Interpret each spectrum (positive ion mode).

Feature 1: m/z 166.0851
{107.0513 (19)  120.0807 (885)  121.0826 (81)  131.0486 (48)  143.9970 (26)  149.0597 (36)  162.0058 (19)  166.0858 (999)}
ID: Composition C9H12NO2+; not identified further. tR 0.8 min.
Fragment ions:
- 120.0807 C8H10N+ (CH2O2 lost)
- 131.0486 C9H7O+ (H2O + NH3 lost)
- 149.0597 C9H9O2+ (NH3 lost)
- 166.0858 precursor
Structure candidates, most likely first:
- 0.30 Cinnamic acid, O=C(O)C=Cc1ccccc1 as [M+NH4]+
- 0.08 Phenylalanine, NC(Cc1ccccc1)C(=O)O as [M+H]+
- 0.62 something else

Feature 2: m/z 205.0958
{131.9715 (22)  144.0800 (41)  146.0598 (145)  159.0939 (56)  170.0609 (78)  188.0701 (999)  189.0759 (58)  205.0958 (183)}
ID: Level 2: Tryptophan | C11H12N2O2 | [M+H]+ | NC(Cc1c[nH]c2ccccc12)C(=O)O The isomer O=C(O)CNCc1c[nH]c2ccccc12 fits about as well. tR 1.7 min.
Fragment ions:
- 144.0800 C10H10N+ (CH3NO2 lost)
- 146.0598 C9H8NO+ (C2H5NO lost)
- 170.0609 C11H8NO+ (H2O + NH3 lost)
- 188.0701 C11H10NO2+ (NH3 lost)
- 205.0958 precursor

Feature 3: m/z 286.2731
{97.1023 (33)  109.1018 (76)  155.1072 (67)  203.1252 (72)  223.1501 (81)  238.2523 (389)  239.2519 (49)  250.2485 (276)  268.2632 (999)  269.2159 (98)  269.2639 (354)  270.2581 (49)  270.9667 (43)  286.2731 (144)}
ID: Lipid SPB 17:1;O2 (C17H35NO2, [M+H]+), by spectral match. The places of the oxygens and of any double bond are not determined. Compound class: sphingoid base. tR 5.3 min.
Fragment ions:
- 109.1018 C8H13+
- 238.2523 C16H32N+ (CH4O2 lost)
- 268.2632 C17H34NO+ (H2O lost)
- 286.2731 precursor

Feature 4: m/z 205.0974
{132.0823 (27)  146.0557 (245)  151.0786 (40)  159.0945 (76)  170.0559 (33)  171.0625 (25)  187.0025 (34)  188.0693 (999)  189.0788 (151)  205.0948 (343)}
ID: [M+H]+ of Tryptophan (C11H12N2O2); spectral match. NC(Cc1c[nH]c2ccccc12)C(=O)O The isomer O=C(O)CNCc1c[nH]c2ccccc12 fits about as well. tR 1.7 min.
Fragment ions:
- 188.0693 C11H10NO2+ (NH3 lost)
- 205.0948 precursor

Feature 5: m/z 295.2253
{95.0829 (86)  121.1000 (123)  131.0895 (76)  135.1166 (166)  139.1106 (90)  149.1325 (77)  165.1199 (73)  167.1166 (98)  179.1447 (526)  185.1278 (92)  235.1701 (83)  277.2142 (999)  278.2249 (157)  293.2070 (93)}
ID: Likely formula C18H30O3 ([M+H]+, ion C18H31O3+). Class: Fatty Acyls. tR 6.1 min.
Fragment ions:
- 121.1000 C9H13+
- 135.1166 C10H15+
- 139.1106 C9H15O+
- 149.1325 C11H17+
- 235.1701 C15H23O2+ (C3H8O lost)
- 277.2142 C18H29O2+ (H2O lost)
- 278.2249 C18H30O2+•

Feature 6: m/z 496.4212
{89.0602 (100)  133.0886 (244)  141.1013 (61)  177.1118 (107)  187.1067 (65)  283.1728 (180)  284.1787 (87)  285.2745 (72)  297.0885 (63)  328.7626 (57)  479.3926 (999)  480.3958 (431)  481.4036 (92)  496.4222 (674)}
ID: Composition C26H58NO7+; not identified further. Class: Organooxygen compounds. tR 7.2 min.
Fragment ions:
- 283.1728 C12H27O7+
- 479.3926 C26H55O7+ (NH3 lost)
- 496.4222 precursor

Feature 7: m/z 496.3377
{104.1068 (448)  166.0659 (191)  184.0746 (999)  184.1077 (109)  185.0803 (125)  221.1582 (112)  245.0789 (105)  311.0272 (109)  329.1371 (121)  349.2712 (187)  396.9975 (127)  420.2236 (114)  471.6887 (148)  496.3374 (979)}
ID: LPC 16:0, C24H50NO7P, [M+H]+; lysophosphatidylcholine by its class-specific fragments. tR 5.9 min.
Fragment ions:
- 104.1068 C5H14NO+
- 166.0659 C12H8N+
- 184.0746 C12H10NO+
- 349.2712 C22H37O3+
- 496.3374 precursor

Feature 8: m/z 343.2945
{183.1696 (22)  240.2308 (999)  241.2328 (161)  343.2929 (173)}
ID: Composition C19H39N2O3+; not identified further. Class: Carboxylic acids and derivatives. tR 4.7 min.
Fragment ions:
- 240.2308 C15H30NO+
- 343.2929 precursor

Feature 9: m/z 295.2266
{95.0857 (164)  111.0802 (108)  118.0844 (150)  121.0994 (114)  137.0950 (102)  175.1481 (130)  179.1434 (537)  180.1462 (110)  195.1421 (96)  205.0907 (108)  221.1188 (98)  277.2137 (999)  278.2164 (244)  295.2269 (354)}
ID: Composition C18H31O3+; not identified further. tR 6.1 min.
Fragment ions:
- 95.0857 C7H11+
- 111.0802 C7H11O+
- 137.0950 C9H13O+
- 175.1481 C13H19+
- 179.1434 C12H19O+
- 277.2137 C18H29O2+ (H2O lost)
- 295.2269 precursor

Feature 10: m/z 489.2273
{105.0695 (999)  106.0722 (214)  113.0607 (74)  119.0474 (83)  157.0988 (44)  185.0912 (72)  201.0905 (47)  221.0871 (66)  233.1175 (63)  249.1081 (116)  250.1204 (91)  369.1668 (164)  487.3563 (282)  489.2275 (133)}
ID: Composition C30H33O6+; not identified further. Another ion of the same compound would help confirm this. tR 6.9 min.
Fragment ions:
- 105.0695 C8H9+
- 113.0607 C6H9O2+
- 201.0905 C13H13O2+
- 233.1175 C14H17O3+
- 369.1668 C22H25O5+
- 489.2275 precursor

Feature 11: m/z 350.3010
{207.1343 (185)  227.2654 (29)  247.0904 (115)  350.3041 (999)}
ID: Composition C20H41NNaO2+; not identified further. Another ion of the same compound would help confirm this. tR 7.4 min.
Fragment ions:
- 207.1343 C11H20NaO2+
- 350.3041 precursor

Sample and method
Source: Homo sapiens
Acquired on: maXis
Preparation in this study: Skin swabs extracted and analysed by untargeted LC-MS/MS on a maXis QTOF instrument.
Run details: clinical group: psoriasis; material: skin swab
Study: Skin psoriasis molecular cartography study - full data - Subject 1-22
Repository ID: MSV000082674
